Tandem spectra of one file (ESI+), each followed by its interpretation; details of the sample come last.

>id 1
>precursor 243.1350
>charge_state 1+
84.0452/940 C4H6NO+
84.0809/41 C5H10N+
86.0974/999 C5H12N+
132.1016/136
182.0975/51
197.1290/66 C10H17N2O2+ (CH2O2 lost)
ID: Ion formula C11H19N2O4+; adduct and structure open. Likely class: Carboxylic acids and derivatives. Confidence 1.00. Eluted at 153 s.

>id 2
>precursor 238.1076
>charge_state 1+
84.9597/66
103.0545/167 C8H7+
105.0698/83 C8H9+
107.0494/185 C7H7O+
120.0821/999 C8H10N+
121.0838/144
132.0815/351 C9H10N+
152.1093/65
165.9582/66
166.0907/118
167.9142/111
177.0526/69
183.9083/84
192.0996/103
ID: Ion C12H16NO4+, likely [M+H]+ of C12H15NO4; structure open. Likely class: Carboxylic acids and derivatives. Confidence 0.98. Eluted at 122 s.
Chance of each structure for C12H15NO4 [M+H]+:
2-[(2-methoxyacetyl)amino]-3-phenylpropanoic acid, COCC(=O)NC(Cc1ccccc1)C(=O)O (0.39)
3-hydroxypropionyl phenylalanine, O=C(CCO)NC(Cc1ccccc1)C(=O)O (0.15)
2-(ethoxycarbonylamino)-3-phenylpropanoic acid, CCOC(=O)NC(Cc1ccccc1)C(=O)O (0.09)
N-lactoyl-phenylalanine, CC(O)C(=O)NC(Cc1ccccc1)C(=O)O (0.07)
methyl (2S)-2-[(2-hydroxyacetyl)amino]-3-phenylpropanoate, COC(=O)C(Cc1ccccc1)NC(=O)CO (0.04)
something else (0.26)

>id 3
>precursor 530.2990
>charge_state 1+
120.0815/192 C8H10N+
127.0882/595 C6H11N2O+
155.0822/351 C7H11N2O2+
156.0851/111
183.1500/41 C10H19N2O+
211.1441/41
229.1182/48
229.1553/999 C11H21N2O3+
230.1586/105
284.1451/67 C21H18N+
302.1508/75 C16H20N3O3+
376.2172/81
ID: Ion C27H40N5O6+, likely [M+H]+ of C27H39N5O6; structure open. Likely class: Polypeptides. Confidence 0.94. Eluted at 171 s.
Chance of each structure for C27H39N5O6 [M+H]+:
CCC(C)C(NC(=O)C1CCCN1C(=O)C(Cc1ccccc1)NC(=O)C1CCCN1C(=O)CN)C(=O)O (0.49)
CC(C)CC(NC(=O)C1CCCN1C(=O)C(Cc1ccccc1)NC(=O)C1CCCN1C(=O)CN)C(=O)O (0.21)
something else (0.30)

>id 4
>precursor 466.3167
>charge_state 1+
76.0407/149
147.1167/164
158.0819/197 C7H12NO3+
159.1170/146 C12H15+
199.1484/180 C15H19+
209.1317/177
213.1646/241 C16H21+
227.1407/307
229.1575/196
319.2431/359 C24H31+
337.2530/999 C24H33O+
338.2560/313
412.2851/387
413.2891/179
ID: Formula C26H43NO6, ion [M+H]+. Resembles glycocholic acid (CC(CCC(=O)NCC(=O)O)C1CCC2C3C(O)CC4CC(O)CCC4(C)C3CC(O)C12C) but not peak for peak; possibly an isomer. Class: Steroids and steroid derivatives. Eluted at 253 s.

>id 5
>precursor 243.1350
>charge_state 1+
82.0665/172 C5H8N+
84.0449/659 C4H6NO+
84.0816/90 C5H10N+
86.0966/999 C5H12N+
95.0625/94
103.0542/335 C8H7+
105.0714/92 C8H9+
129.0664/158 C5H9N2O2+
129.1044/147
132.1026/160 C6H14NO2+
144.1026/156 C7H14NO2+ (C4H5NO2 lost)
197.1110/111
197.1287/125 C10H17N2O2+ (CH2O2 lost)
199.0924/68
ID: Ion formula C11H19N2O4+; adduct and structure open. Likely class: Carboxylic acids and derivatives. Confidence 1.00. Eluted at 151 s.

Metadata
MS platform: maXis
Preparation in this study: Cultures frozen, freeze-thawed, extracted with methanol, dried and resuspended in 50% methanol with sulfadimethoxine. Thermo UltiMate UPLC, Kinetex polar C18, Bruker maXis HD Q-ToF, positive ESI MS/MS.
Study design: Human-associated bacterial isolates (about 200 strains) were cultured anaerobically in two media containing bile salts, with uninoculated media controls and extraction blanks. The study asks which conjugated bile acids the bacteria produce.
Extract: methanol
Medium: fecal culture medium with bile salts
Strain: Fusobacterium nucleatum subsp. animalis F0419
Run type: medium control
Time: 72 h anaerobic incubation
Method: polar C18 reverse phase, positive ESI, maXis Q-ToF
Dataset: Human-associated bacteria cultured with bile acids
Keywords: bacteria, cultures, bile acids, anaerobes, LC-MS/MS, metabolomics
